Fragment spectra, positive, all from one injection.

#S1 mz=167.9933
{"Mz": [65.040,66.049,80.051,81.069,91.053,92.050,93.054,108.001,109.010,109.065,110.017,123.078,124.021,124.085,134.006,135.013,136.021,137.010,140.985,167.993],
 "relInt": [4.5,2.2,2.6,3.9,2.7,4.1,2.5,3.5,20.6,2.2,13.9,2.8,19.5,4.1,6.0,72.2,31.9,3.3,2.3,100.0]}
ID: [M+H]+, C7H5NS2, S=c1[nH]c2ccccc2s1, 2-Mercaptobenzothiazole [level 2]. Belongs to Organoheterocyclic compounds / Benzothiazoles. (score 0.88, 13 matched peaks). It comes off at 564 s.
Peak assignments: 92.050 C6H6N+; 109.010 C6H5S+; 110.017 C6H6S+•; 124.021 C6H6NS+; 134.006 C7H4NS+; 135.013 C7H5NS+•; 136.021 C7H6NS+; 167.993 precursor

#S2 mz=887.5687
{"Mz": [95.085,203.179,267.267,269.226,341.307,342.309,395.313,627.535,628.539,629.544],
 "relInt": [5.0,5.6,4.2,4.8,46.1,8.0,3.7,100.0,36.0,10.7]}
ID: Ion C47H84O13P+, likely [M+H]+ of C47H83O13P; structure open. Class: Glycerophospholipids. It comes off at 498 s.
Peak assignments: 95.085 C7H11+; 203.179 C15H23+; 269.226 C20H29+; 627.535 C41H71O4+

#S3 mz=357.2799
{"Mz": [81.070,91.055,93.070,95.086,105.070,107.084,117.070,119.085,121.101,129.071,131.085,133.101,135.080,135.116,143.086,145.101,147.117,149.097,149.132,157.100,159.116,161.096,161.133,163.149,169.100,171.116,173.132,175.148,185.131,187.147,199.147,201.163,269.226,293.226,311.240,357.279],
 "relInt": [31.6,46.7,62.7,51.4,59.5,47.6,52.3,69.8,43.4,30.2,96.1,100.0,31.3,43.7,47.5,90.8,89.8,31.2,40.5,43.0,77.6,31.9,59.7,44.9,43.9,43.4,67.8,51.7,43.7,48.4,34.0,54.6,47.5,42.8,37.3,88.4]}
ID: The ion is C24H37O2+. Class: Fatty Acyls. It comes off at 565 s.
Peak assignments: 81.070 C6H9+; 93.070 C7H9+; 95.086 C7H11+; 105.070 C8H9+; 107.084 C8H11+; 117.070 C9H9+; 119.085 C9H11+; 121.101 C9H13+; 129.071 C10H9+; 131.085 C10H11+; 133.101 C10H13+; 135.080 C9H11O+; 135.116 C10H15+; 143.086 C11H11+; 145.101 C11H13+; 147.117 C11H15+; 149.097 C10H13O+; 149.132 C11H17+; 157.100 C12H13+; 159.116 C12H15+; 161.096 C11H13O+; 161.133 C12H17+; 169.100 C13H13+; 171.116 C13H15+; 173.132 C13H17+; 175.148 C13H19+; 187.147 C14H19+; 201.163 C15H21+; 269.226 C20H29+; 293.226 C22H29+; 357.279 precursor

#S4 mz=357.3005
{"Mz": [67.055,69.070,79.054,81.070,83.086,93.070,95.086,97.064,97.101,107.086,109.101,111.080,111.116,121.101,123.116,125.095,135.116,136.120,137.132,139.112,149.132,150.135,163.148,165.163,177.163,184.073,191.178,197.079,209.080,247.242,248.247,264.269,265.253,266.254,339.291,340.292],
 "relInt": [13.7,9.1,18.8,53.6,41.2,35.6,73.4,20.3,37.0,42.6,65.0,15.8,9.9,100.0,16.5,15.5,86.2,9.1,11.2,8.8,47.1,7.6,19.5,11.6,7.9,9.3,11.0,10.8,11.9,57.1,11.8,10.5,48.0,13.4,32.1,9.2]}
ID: [M+H]+ of MG 18:1, C21H40O4; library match, given at the level the spectrum supports. Double-bond position and branching are not determined. Compound class: monoacylglycerol. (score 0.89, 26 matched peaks). It comes off at 513 s.
Peak assignments: 81.070 C6H9+; 83.086 C6H11+; 93.070 C7H9+; 95.086 C7H11+; 97.064 C6H9O+; 97.101 C7H13+; 107.086 C8H11+; 109.101 C8H13+; 111.080 C7H11O+; 111.116 C8H15+; 121.101 C9H13+; 123.116 C9H15+; 125.095 C8H13O+; 135.116 C10H15+; 137.132 C10H17+; 139.112 C9H15O+; 149.132 C11H17+; 163.148 C12H19+; 165.163 C12H21+; 177.163 C13H21+; 191.178 C14H23+; 247.242 C18H31+; 265.253 C18H33O+

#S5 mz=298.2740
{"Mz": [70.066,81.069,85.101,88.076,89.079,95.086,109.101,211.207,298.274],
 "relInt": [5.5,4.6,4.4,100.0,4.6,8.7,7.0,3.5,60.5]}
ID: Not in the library, but it fragments like Val-C14:0 (CCCCCCCCCCCCCC(=O)NC(C(=O)O)C(C)C) offset by -30.0106 = -CH2O. 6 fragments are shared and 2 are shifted. That gives C18H35NO2 ([M+H]+). Treat the relationship as a lead only. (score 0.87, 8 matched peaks). It comes off at 489 s.
Peak assignments: 81.069 C6H9+; 85.101 C6H13+; 88.076 C4H10NO+; 95.086 C7H11+; 109.101 C8H13+; 298.274 precursor

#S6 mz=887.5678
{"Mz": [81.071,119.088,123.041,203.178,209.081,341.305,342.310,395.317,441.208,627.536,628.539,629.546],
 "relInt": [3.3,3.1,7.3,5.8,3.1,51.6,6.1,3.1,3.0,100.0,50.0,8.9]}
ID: Ion C47H84O13P+, likely [M+H]+ of C47H83O13P; structure open. Class: Glycerophospholipids. It comes off at 503 s.
Peak assignments: 203.178 C15H23+; 341.305 C21H41O3+; 627.536 C41H71O4+

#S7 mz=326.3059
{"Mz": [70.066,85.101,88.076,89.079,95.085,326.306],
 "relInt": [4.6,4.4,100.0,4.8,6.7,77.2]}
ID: The ion is C20H40NO2+. It comes off at 533 s.
Peak assignments: 70.066 C4H8N+; 85.101 C6H13+; 88.076 C4H10NO+; 95.085 C7H11+; 326.306 precursor

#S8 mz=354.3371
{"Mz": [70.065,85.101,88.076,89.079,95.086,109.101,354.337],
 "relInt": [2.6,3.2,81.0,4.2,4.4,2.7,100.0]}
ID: Ion C22H44NO2+, likely [M+H]+ of C22H43NO2; structure open. It comes off at 570 s.
Structure candidates for C22H43NO2 [M+H]+, most likely first: 1-morpholin-4-yloctadecan-1-one, CCCCCCCCCCCCCCCCCC(=O)N1CCOCC1 (27%); other (73%)
Peak assignments: 88.076 C4H10NO+; 95.086 C7H11+; 354.337 precursor

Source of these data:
Source given for the study: food metagenome
Acquired on: maXis
Sample: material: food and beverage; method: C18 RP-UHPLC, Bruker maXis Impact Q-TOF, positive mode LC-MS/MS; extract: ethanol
Title: Global Foodomics dataset 3500
